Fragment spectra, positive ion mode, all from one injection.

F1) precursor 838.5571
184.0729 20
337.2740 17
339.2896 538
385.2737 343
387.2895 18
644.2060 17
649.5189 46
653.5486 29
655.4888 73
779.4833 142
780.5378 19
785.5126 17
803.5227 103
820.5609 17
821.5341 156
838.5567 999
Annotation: Best ion formula, uncertain: C46H81NO10P+. It comes off at 306 s.
Fragment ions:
  m/z 339.2896 C21H39O3+
  m/z 779.4833 C43H72O10P+ loss of C3H9N
  m/z 803.5227 C46H76O9P+ loss of H2O + NH3
  m/z 821.5341 C46H78O10P+ loss of NH3
  m/z 838.5567 precursor

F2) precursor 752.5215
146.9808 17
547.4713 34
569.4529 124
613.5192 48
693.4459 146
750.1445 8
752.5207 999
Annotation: Ion C40H76NNaO8P+, likely [M+Na]+ of C40H76NO8P; structure open. Class: Glycerophospholipids. It comes off at 335 s.
Fragment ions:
  m/z 613.5192 C38H70NaO4+ loss of C2H6NO4P
  m/z 693.4459 C37H67NaO8P+ loss of C3H9N
  m/z 752.5207 precursor

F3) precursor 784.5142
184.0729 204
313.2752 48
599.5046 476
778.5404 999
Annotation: PS 36:4, C42H74NO10P, [M+H]+; phosphatidylserine by its class-specific fragments. It comes off at 320 s.
Fragment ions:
  m/z 313.2752 C19H37O3+
  m/z 599.5046 C39H67O4+ loss of C3H8NO6P

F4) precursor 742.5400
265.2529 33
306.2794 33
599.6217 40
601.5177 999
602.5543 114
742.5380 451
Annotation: Fragments are those of a phosphatidylethanolamine. Mass fits PE 36:3, C41H76NO8P, as [M+H]+. It comes off at 389 s.
Fragment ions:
  m/z 601.5177 C39H69O4+ loss of C2H8NO4P
  m/z 602.5543 C39H72NO3+ loss of C2H5O5P
  m/z 742.5380 precursor

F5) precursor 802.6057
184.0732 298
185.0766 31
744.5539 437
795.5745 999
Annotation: Unknown. It comes off at 362 s.

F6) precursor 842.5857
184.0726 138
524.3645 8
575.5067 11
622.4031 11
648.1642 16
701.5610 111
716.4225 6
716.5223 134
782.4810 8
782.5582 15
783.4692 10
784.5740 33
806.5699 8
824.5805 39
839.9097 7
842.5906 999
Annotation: Unknown. It comes off at 318 s.

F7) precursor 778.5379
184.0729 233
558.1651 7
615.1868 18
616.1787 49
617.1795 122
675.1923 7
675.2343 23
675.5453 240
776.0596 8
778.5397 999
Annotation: Level 3: PC 36:6 | C44H76NO8P | [M+H]+. Sum composition; the individual chains are not resolved. It comes off at 310 s.
Fragment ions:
  m/z 184.0729 C5H15NO4P+
  m/z 675.5453 C42H76O4P+ loss of C2HNO4
  m/z 778.5397 precursor

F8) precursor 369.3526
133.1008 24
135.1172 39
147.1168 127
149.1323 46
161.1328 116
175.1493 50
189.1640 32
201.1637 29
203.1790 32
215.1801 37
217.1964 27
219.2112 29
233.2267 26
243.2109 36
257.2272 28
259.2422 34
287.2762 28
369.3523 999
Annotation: Composition C27H45+; not identified further. Class: Steroids and steroid derivatives. It comes off at 356 s.
Fragment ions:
  m/z 133.1008 C10H13+
  m/z 135.1172 C10H15+
  m/z 147.1168 C11H15+
  m/z 149.1323 C11H17+
  m/z 161.1328 C12H17+
  m/z 175.1493 C13H19+ loss of C14H26
  m/z 189.1640 C14H21+ loss of C13H24
  m/z 201.1637 C15H21+ loss of C12H24
  m/z 203.1790 C15H23+ loss of C12H22
  m/z 215.1801 C16H23+ loss of C11H22
  m/z 217.1964 C16H25+ loss of C11H20
  m/z 219.2112 C16H27+ loss of C11H18
  m/z 233.2267 C17H29+ loss of C10H16
  m/z 243.2109 C18H27+ loss of C9H18
  m/z 257.2272 C19H29+ loss of C8H16
  m/z 259.2422 C19H31+ loss of C8H14
  m/z 369.3523 precursor

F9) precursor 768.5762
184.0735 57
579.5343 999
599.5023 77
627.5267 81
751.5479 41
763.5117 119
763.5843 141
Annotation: [M+NH4]+ of PG 34:0, C40H79O10P (rule-based lipid annotation). It comes off at 380 s.
Fragment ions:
  m/z 579.5343 C37H71O4+ loss of C3H12NO6P
  m/z 599.5023 C39H67O4+ loss of CH16NO6P
  m/z 751.5479 C40H80O10P+ loss of NH3

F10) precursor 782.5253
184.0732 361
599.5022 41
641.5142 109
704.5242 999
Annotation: No annotation. It comes off at 325 s.

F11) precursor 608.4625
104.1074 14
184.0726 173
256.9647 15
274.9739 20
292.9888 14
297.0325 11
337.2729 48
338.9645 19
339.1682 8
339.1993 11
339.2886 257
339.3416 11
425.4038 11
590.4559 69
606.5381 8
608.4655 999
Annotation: Lipid: LPC 24:0 (C32H66NO7P, [M+H]+). The spectrum gives chain length, not branching or attachment site. It comes off at 312 s.
Fragment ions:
  m/z 104.1074 C5H14NO+
  m/z 184.0726 C5H15NO4P+
  m/z 339.2886 C21H39O3+
  m/z 590.4559 C32H65NO6P+ loss of H2O
  m/z 608.4655 precursor

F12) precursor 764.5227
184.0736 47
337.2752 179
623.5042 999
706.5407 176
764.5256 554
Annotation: Level 3: PE 38:6 | C43H74NO8P | [M+H]+. Sum composition; the individual chains are not resolved. It comes off at 359 s.
Fragment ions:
  m/z 337.2752 C21H37O3+
  m/z 623.5042 C41H67O4+ loss of C2H8NO4P
  m/z 764.5256 precursor

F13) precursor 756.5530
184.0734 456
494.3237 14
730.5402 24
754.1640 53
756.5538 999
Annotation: [M+H]+ of PC 34:3, C42H78NO8P (rule-based lipid annotation). It comes off at 342 s.
Fragment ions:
  m/z 184.0734 C5H15NO4P+
  m/z 730.5402 C40H77NO8P+ loss of C2H2
  m/z 756.5538 precursor

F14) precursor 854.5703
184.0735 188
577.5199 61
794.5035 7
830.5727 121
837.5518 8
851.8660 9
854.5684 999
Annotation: Lipid: PC 42:10 (C50H80NO8P, [M+H]+). It comes off at 343 s.
Fragment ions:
  m/z 184.0735 C5H15NO4P+
  m/z 577.5199 C37H69O4+
  m/z 854.5684 precursor

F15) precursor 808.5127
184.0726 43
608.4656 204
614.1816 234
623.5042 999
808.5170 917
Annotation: Fragments are those of a phosphatidylserine. Mass fits PS 38:6, C44H74NO10P, as [M+H]+. It comes off at 313 s.

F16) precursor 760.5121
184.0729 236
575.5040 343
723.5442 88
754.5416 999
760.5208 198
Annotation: Lipid: PS 34:2 (C40H74NO10P, [M+H]+). It comes off at 319 s.
Fragment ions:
  m/z 575.5040 C37H67O4+ loss of C3H8NO6P
  m/z 760.5208 precursor

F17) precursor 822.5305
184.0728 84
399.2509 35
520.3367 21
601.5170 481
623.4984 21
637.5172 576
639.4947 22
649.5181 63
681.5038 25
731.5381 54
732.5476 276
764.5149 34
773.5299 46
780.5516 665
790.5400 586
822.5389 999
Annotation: phosphatidylserine; PS 39:6; C45H76NO10P; [M+H]+. Sum composition; the individual chains are not resolved. It comes off at 333 s.
Fragment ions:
  m/z 399.2509 C18H40O7P+
  m/z 601.5170 C39H69O4+
  m/z 731.5381 C44H76O6P+ loss of CHNO4
  m/z 732.5476 C44H77O6P+•

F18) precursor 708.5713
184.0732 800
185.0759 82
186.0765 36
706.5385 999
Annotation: Unassigned. It comes off at 357 s.

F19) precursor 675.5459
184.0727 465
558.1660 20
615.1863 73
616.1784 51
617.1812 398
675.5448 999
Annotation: [M+H]+ of SM 32:1;O2, C37H75N2O6P (rule-based lipid annotation). Sum composition; the individual chains are not resolved. It comes off at 309 s.
Fragment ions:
  m/z 184.0727 C5H15NO4P+
  m/z 675.5448 precursor

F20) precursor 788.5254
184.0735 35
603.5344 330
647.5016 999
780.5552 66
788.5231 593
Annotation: [M+H]+ of PE 40:8, C45H74NO8P (rule-based lipid annotation). It comes off at 353 s.
Fragment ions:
  m/z 603.5344 C39H71O4+ loss of C6H4NO4P
  m/z 788.5231 precursor

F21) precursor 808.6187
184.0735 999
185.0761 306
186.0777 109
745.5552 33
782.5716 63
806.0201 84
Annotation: Level 4: C47H87NO7P+. It comes off at 354 s.
Fragment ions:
  m/z 184.0735 C5H15NO4P+

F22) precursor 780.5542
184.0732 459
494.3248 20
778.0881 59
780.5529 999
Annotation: Level 3: PC 36:5 | C44H78NO8P | [M+H]+. It comes off at 343 s.
Fragment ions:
  m/z 184.0732 C5H15NO4P+
  m/z 494.3248 C24H49NO7P+
  m/z 780.5529 precursor

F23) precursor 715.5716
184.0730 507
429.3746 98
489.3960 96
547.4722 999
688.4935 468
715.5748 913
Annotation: [M+H]+ of SM 35:2;O2, C40H79N2O6P (rule-based lipid annotation). It comes off at 342 s.
Fragment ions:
  m/z 184.0730 C5H15NO4P+
  m/z 715.5748 precursor

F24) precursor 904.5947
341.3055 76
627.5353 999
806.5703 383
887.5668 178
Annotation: Composition C47H87NO13P+; not identified further. Class: Glycerophospholipids. It comes off at 353 s.
Fragment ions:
  m/z 341.3055 C21H41O3+
  m/z 627.5353 C41H71O4+
  m/z 806.5703 C46H81NO8P+ loss of CH6O5
  m/z 887.5668 C47H84O13P+ loss of NH3

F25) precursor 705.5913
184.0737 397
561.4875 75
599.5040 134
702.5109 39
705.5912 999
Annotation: Fragments are those of a sphingomyelin. Mass fits SM 34:0;O2, C39H81N2O6P, as [M+H]+. It comes off at 364 s.
Fragment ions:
  m/z 184.0737 C5H15NO4P+
  m/z 705.5912 precursor

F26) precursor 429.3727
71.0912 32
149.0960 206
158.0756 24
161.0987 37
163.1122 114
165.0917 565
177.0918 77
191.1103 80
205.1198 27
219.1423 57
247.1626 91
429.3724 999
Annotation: Composition C29H49O2+; not identified further. Class: Prenol lipids. It comes off at 371 s.
Fragment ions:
  m/z 149.0960 C10H13O+
  m/z 163.1122 C11H15O+
  m/z 165.0917 C10H13O2+
  m/z 177.0918 C11H13O2+
  m/z 429.3724 precursor
Ranked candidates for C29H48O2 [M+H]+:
  Cc1c(C)c2c(c(C)c1O)CCC(C)(C=CCC(C)CCCC(C)CCCC(C)C)O2 (0.26)
  none of these (0.74)

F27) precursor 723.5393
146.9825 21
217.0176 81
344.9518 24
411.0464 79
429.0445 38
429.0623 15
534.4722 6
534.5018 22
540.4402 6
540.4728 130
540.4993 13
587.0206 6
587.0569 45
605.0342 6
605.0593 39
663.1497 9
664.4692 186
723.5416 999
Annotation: Ion C39H77N2NaO6P+, likely [M+Na]+ of C39H77N2O6P; structure open. Class: Sphingolipids. It comes off at 319 s.
Fragment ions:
  m/z 146.9825 C2H5NaO4P+
  m/z 664.4692 C36H68NNaO6P+ loss of C3H9N
  m/z 723.5416 precursor

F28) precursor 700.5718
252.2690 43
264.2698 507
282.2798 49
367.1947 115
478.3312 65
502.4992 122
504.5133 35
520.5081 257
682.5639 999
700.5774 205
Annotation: Head-group and chain ions give hexosylceramide: HexCer 18:1;O2/16:0, C40H77NO8, [M+H]+. Double-bond positions are not determined. It comes off at 369 s.
Fragment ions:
  m/z 252.2690 C17H34N+
  m/z 264.2698 C18H34N+
  m/z 282.2798 C18H36NO+
  m/z 502.4992 C34H64NO+ loss of C6H14O7
  m/z 520.5081 C34H66NO2+ loss of C6H12O6
  m/z 682.5639 C40H76NO7+ loss of H2O
  m/z 700.5774 precursor

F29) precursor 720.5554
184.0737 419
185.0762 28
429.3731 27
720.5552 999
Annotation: Level 3: PC 31:0 | C39H78NO8P | [M+H]+. Sum composition; the individual chains are not resolved. It comes off at 372 s.
Fragment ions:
  m/z 184.0737 C5H15NO4P+
  m/z 720.5552 precursor

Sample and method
Organism: Rattus norvegicus
Preparation in this study: Lipid extraction from supraspinatus muscle.
Study design: Rats received bilateral rotator cuff tears of the supraspinatus muscle. Muscle lipidomes were profiled at 0, 10, 30 and 60 days after surgery to follow changes over time.
This injection: material: supraspinatus muscle; setting: right shoulder; time: 30 days after surgery; health: rotator cuff tear
Title: Metabolomics Workbench ST000666 - GNPS - Rat Rotator Cuff Lipidomics
Tags: Metabolomics Workbench, ST000666, MS analysis
